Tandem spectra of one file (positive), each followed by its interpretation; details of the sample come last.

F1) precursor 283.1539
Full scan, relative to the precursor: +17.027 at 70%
[59.9617, 97] [95.0854, 100](C7H11+) [123.0803, 84](C8H11O+) [177.9921, 83]
Result: Ion formula C15H23O5+; adduct and structure open. Observed at 8.1 min. CE 30.

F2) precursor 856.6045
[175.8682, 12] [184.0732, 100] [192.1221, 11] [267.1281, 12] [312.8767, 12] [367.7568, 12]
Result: Unassigned. Observed at 8.1 min. CE 30.

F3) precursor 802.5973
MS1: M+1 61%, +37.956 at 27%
[86.0963, 3] [184.0732, 100](C5H15NO4P+) [802.5948, 3](C44H85NO9P+ (precursor))
Result: Lipid PC 36:2;O (C44H84NO9P, [M+H]+); chains and positions are not fixed. Observed at 8.1 min. CE 30.

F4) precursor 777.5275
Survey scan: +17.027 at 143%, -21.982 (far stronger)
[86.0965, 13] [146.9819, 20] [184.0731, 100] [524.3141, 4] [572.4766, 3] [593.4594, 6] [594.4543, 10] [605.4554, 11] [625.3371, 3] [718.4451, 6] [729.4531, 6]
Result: Not annotated. Observed at 8.1 min. CE 30.

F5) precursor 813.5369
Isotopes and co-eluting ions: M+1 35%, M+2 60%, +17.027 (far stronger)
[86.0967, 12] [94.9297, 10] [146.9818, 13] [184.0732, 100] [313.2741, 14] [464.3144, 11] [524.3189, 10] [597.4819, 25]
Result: Unknown. Observed at 8.1 min. CE 30.

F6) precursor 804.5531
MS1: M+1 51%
[86.0963, 3] [184.0733, 100](C5H15NO4P+)
Result: Lipid PC 38:7 (C46H78NO8P, [M+H]+); chains and positions are not fixed. Observed at 8.1 min. CE 30.

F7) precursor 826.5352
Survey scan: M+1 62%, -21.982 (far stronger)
[95.0853, 2] [146.9817, 55](C2H5NaO4P+) [184.0732, 31] [185.0768, 3] [337.2737, 6](C21H37O3+) [487.2220, 3] [621.4885, 9] [643.4694, 100] [644.4727, 11] [767.4610, 25](C43H69NaO8P+ (C3H9N lost)) [768.4710, 3] [826.5344, 14](C46H78NNaO8P+ (precursor))
Result: C46H78NNaO8P+; most likely C46H78NO8P as [M+Na]+. No structure assigned. Likely class: Glycerophospholipids. Observed at 8.1 min. CE 30.

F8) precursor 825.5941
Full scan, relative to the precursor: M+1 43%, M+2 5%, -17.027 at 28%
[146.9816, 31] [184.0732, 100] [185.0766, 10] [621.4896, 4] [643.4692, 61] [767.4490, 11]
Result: Not annotated. Observed at 8.1 min. CE 30.

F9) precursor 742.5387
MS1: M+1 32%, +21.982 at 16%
[86.0960, 2] [124.9990, 2] [184.0731, 100](C5H15NO4P+)
Result: Ion formula C41H77NO8P+; adduct and structure open. Likely class: Glycerophospholipids. Observed at 8.1 min. CE 30.

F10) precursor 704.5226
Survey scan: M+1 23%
[85.1163, 3] [184.0525, 6] [184.0731, 100](C5H15NO4P+) [213.1791, 3] [483.3705, 3]
Result: phosphatidylcholine; PC 30:1; C38H74NO8P; [M+H]+. Sum composition; the individual chains are not resolved. Observed at 8.1 min. CE 30.

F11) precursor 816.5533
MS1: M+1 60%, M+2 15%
[86.0965, 5](C5H12N+) [146.9818, 2] [184.0731, 100](C5H15NO4P+) [185.0762, 2]
Result: Best ion formula, uncertain: C47H79NO8P+. Observed at 8.2 min. CE 30.

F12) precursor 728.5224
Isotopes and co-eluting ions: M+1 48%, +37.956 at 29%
[146.9821, 2] [184.0731, 100](C5H15NO4P+) [605.4535, 5](C33H66O7P+)
Result: Lipid PC 32:3 (C40H74NO8P, [M+H]+); chains and positions are not fixed. Observed at 8.2 min. CE 30.

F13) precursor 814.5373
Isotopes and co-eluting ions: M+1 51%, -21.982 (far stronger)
[86.0962, 25](C5H12N+) [93.0700, 4](C7H9+) [146.9817, 68](C2H5NaO4P+) [184.0732, 100] [235.8184, 5] [325.2734, 6](C20H37O3+) [470.6991, 4] [524.3113, 5] [609.4924, 12] [631.4690, 100] [632.4760, 7](C36H68NNaO4P+) [755.4653, 18] [814.5388, 11](C45H78NNaO8P+ (precursor))
Result: Ion formula C45H78NNaO8P+; adduct and structure open. Likely class: Glycerophospholipids. Observed at 8.2 min. CE 30.

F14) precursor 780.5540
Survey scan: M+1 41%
[86.0963, 3] [184.0732, 100](C5H15NO4P+)
Result: C44H79NO8P+; most likely C44H78NO8P as [M+H]+. No structure assigned. Likely class: Glycerophospholipids. Observed at 8.2 min. CE 30.

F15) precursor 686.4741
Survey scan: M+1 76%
[81.0696, 13](C6H9+) [93.0699, 13](C7H9+) [95.0854, 18](C7H11+) [166.1182, 9] [211.2053, 11](C14H27O+) [220.1133, 10] [241.0712, 9] [330.2186, 9](C17H33NO3P+) [545.4551, 100](C35H61O4+) [628.6318, 9]
Result: Lipid: PE 32:3 (C37H68NO8P, [M+H]+). Observed at 8.2 min. CE 30.

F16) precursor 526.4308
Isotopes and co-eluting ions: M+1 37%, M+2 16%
[89.0595, 93] [123.1176, 21](C9H15+) [133.0862, 100] [195.0328, 27] [327.2029, 23] [450.6703, 21]
Result: C27H60NO8+; most likely C27H56O8 as [M+NH4]+. No structure assigned. Likely class: Organooxygen compounds. Observed at 8.2 min. CE 30.
Chance of each structure for C27H56O8 [M+NH4]+: 0.30 CCCCCCCCCCCCCOCCOCCOCCOCCOCCOCCOCCO; 0.07 CC(C)CCCCCCCCCCOCCOCCOCCOCCOCCOCCOCCO; 0.04 CCCCCCCCCCCC(C)OCCOCCOCCOCCOCCOCCOCCO (in silico); 0.59 other

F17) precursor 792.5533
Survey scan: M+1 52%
[86.0963, 3] [184.0734, 100](C5H15NO4P+)
Result: Best ion formula, uncertain: C45H79NO8P+. Observed at 8.2 min. CE 30.

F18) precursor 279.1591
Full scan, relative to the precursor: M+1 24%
[122.1139, 5] [149.0232, 100](C8H5O3+) [270.8072, 5]
Result: Ion formula C16H23O4+; adduct and structure open. Likely class: Benzene and substituted derivatives. Observed at 8.2 min. CE 30.
Chance of each structure for C16H22O4 [M+H]+: 0.26 Dibutyl phthalate, CCCCOC(=O)c1ccccc1C(=O)OCCCC; 0.07 Diisobutyl phthalate, CC(C)COC(=O)c1ccccc1C(=O)OCC(C)C; 0.05 Octyl hydrogen phthalate, CCCCCCCCOC(=O)c1ccccc1C(=O)O; 0.62 other

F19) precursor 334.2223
[80.0078, 24] [97.0647, 100](C6H9O+) [101.0596, 49](C5H9O2+) [109.9517, 24] [113.0592, 53](C6H9O2+) [128.0710, 26] [129.9530, 23] [131.0709, 44](C6H11O3+) [169.0849, 27](C9H13O3+) [230.9159, 25]
Result: Ion formula C16H32NO6+; adduct and structure open. Observed at 8.2 min. CE 30.

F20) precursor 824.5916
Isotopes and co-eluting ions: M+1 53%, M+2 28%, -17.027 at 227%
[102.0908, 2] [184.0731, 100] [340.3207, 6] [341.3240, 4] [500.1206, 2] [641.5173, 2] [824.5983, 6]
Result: No confident match or formula. Observed at 8.2 min. CE 30.

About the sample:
Acquired on: Thermo Orbitrap ID-X Tribrid
Run type: pooled QC
Method: positive mode lipidomics, C18
Sample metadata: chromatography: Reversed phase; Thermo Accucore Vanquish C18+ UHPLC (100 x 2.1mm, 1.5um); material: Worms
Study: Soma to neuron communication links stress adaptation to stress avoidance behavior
